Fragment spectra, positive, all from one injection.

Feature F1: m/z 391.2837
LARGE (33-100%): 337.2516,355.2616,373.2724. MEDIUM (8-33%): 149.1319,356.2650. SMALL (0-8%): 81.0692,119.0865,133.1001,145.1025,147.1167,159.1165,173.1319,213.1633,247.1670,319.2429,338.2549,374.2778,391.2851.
Composition C24H39O4+; not identified further. Possibly formed in the source. (p = 1.00). It comes off at 211 s.

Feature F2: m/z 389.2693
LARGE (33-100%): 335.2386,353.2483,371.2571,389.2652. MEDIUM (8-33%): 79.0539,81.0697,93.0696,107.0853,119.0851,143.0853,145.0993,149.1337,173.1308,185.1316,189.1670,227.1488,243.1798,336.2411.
Composition C24H37O4+; not identified further. Class: Steroids and steroid derivatives. (p = 0.99). It comes off at 216 s.

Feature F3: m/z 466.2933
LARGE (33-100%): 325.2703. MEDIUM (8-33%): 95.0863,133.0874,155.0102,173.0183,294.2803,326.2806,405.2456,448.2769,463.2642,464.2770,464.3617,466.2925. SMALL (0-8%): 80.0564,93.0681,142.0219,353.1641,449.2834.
[M+H]+ of LPE 17:1, C22H44NO7P (rule-based lipid annotation). It comes off at 250 s.

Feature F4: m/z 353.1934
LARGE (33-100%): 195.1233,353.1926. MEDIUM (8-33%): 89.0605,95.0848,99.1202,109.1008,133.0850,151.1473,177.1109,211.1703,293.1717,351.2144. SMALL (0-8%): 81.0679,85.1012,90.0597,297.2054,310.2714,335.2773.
Likely formula C17H30O6 ([M+Na]+, ion C17H30NaO6+). (p = 0.95). It comes off at 244 s.
Candidates for C17H30O6 [M+Na]+, with the chance of each: CCCCCCCCC(OC(C)=O)C(COC(C)=O)OC(C)=O (in silico): 5%; 2,2-bis(acetyloxymethyl)nonyl acetate, CCCCCCCC(COC(C)=O)(COC(C)=O)COC(C)=O: 5%; not listed: 90%

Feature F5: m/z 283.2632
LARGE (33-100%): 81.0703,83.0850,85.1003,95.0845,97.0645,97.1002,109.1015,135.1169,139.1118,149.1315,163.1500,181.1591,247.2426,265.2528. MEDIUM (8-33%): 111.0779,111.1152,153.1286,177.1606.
Composition C18H35O2+; not identified further. (p = 1.00). It comes off at 298 s.

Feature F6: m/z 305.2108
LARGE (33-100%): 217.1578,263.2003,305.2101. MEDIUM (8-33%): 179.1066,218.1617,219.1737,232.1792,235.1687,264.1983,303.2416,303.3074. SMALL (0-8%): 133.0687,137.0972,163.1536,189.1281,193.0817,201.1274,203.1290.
Composition C19H29O3+; not identified further. (p = 0.96). It comes off at 268 s.

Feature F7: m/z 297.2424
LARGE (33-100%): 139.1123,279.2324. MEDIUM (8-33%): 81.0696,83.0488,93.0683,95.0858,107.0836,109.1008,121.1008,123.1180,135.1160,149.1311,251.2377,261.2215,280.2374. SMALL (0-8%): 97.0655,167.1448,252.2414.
Likely formula C18H32O3 ([M+H]+, ion C18H33O3+). (p = 0.88). It comes off at 290 s.

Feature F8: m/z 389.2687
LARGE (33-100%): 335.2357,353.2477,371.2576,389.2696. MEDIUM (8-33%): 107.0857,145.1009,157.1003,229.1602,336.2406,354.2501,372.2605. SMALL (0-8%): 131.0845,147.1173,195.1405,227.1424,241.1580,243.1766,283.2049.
Composition C24H37O4+; not identified further. (p = 1.00). It comes off at 217 s.

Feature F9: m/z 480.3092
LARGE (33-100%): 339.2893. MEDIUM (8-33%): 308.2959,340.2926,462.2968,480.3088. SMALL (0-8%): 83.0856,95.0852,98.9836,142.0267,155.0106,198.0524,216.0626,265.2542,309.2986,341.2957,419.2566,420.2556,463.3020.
Level 3: LPE 18:1 | C23H46NO7P | [M+H]+. It comes off at 261 s.

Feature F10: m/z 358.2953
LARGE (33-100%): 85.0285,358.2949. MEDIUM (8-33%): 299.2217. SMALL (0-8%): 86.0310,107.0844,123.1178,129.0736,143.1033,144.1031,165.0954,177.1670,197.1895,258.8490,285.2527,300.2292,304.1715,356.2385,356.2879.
acylcarnitine; CAR 13:0; C20H39NO4; [M+H]+. It comes off at 250 s.

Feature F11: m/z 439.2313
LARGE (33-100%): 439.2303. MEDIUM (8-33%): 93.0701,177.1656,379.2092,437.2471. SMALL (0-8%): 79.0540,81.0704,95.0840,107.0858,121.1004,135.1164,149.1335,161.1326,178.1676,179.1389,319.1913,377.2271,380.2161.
Likely formula C21H36O8 ([M+Na]+, ion C21H36NaO8+). (p = 0.95). It comes off at 246 s.

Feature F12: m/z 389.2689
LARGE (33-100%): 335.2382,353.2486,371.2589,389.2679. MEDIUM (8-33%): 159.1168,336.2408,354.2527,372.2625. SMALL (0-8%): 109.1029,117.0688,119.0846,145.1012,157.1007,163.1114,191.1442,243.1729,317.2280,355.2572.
Composition C24H37O4+; not identified further. Class: Steroids and steroid derivatives. (p = 1.00). It comes off at 219 s.

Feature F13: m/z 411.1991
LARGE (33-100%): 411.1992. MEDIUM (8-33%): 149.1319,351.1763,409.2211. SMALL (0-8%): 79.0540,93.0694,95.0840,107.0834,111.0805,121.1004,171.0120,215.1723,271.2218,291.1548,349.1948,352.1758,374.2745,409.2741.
Likely formula C19H32O8 ([M+Na]+, ion C19H32NaO8+). (p = 0.93). It comes off at 210 s.

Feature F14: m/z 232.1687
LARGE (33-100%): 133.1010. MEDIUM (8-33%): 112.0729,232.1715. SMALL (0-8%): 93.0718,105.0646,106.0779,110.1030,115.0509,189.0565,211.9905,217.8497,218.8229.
Composition C15H22NO+; not identified further. (p = 0.94). It comes off at 211 s.

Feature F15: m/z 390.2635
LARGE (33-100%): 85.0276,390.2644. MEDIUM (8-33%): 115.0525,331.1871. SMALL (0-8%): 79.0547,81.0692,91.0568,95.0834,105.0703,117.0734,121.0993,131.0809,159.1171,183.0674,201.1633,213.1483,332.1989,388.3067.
Composition C23H36NO4+; not identified further. Class: Fatty Acyls. (p = 1.00). It comes off at 244 s.

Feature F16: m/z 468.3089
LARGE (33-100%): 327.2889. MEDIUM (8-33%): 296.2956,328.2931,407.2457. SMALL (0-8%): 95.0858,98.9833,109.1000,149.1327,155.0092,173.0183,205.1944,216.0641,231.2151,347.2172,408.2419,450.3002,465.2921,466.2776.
[M+H]+ of LPE 17:0, C22H46NO7P (rule-based lipid annotation). It comes off at 271 s.

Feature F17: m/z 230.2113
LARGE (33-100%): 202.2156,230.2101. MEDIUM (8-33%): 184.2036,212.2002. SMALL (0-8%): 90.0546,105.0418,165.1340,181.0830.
Likely formula C13H27NO2 ([M+H]+, ion C13H28NO2+). (p = 0.97). It comes off at 218 s.

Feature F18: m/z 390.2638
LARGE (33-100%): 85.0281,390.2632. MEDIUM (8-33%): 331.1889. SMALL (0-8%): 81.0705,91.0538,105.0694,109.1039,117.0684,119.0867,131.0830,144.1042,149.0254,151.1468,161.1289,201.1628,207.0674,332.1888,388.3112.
Composition C23H36NO4+; not identified further. (p = 0.99). It comes off at 243 s.

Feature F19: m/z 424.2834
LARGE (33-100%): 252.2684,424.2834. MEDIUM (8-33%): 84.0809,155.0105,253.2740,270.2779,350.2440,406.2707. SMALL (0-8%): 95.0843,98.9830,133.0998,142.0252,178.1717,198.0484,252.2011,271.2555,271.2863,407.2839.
Likely formula C20H42NO6P ([M+H]+, ion C20H43NO6P+). (p = 0.86). It comes off at 248 s.

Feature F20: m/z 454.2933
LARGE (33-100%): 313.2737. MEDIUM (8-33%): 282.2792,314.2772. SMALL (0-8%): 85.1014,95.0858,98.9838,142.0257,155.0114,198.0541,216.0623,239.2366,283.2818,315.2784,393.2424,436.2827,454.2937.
lysophosphatidylethanolamine; LPE 16:0; C21H44NO7P; [M+H]+. It comes off at 252 s.

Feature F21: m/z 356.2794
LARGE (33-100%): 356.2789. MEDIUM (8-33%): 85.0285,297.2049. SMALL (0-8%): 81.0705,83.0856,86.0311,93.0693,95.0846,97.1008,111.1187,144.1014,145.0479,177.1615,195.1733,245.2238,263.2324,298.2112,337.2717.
CAR 13:1, C20H37NO4, [M+H]+; acylcarnitine by its class-specific fragments. It comes off at 238 s.

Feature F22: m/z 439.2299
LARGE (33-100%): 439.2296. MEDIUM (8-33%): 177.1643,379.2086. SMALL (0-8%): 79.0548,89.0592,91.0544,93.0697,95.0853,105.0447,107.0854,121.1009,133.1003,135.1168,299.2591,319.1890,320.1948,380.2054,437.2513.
Likely formula C21H36O8 ([M+Na]+, ion C21H36NaO8+). (p = 0.95). It comes off at 245 s.

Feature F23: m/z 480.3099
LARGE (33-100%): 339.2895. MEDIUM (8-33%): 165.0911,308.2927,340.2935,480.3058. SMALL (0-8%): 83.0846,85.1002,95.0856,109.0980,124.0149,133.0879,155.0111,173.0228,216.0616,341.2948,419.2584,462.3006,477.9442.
Lipid: LPE 18:1 (C23H46NO7P, [M+H]+). It comes off at 259 s.

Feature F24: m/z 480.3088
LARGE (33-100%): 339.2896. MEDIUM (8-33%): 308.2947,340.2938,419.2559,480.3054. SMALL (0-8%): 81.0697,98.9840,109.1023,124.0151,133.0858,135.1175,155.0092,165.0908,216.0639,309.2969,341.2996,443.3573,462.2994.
[M+H]+ of LPE 18:1, C23H46NO7P (rule-based lipid annotation). It comes off at 260 s.

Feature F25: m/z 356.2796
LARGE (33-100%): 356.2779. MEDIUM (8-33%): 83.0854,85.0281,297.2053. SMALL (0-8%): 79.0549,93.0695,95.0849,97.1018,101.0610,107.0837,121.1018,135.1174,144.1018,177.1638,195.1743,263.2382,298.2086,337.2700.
CAR 13:1, C20H37NO4, [M+H]+; acylcarnitine by its class-specific fragments. It comes off at 237 s.

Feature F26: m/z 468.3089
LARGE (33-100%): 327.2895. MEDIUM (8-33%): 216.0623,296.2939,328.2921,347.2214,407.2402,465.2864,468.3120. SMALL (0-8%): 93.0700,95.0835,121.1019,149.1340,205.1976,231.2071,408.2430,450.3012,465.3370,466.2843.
Lipid: LPE 17:0 (C22H46NO7P, [M+H]+). The spectrum gives chain length, not branching or attachment site. It comes off at 272 s.

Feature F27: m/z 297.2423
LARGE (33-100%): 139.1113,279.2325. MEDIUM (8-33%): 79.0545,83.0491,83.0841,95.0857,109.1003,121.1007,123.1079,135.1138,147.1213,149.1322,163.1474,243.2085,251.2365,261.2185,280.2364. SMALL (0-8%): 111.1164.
Likely formula C18H32O3 ([M+H]+, ion C18H33O3+). (p = 0.85). It comes off at 291 s.

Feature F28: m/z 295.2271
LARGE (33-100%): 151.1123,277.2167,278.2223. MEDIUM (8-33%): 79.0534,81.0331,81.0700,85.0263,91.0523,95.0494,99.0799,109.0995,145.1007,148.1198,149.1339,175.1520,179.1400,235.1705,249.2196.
Composition C18H31O3+; not identified further. (p = 1.00). It comes off at 277 s.

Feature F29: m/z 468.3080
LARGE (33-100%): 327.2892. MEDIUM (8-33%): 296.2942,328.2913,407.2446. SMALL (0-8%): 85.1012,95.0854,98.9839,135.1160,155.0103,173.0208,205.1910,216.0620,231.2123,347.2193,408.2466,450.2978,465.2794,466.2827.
[M+H]+ of LPE 17:0, C22H46NO7P (rule-based lipid annotation). It comes off at 270 s.

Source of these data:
Sample origin: Homo sapiens
MS platform: maXis
This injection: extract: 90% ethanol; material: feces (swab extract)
Data set: AMG 500 09202016
MassIVE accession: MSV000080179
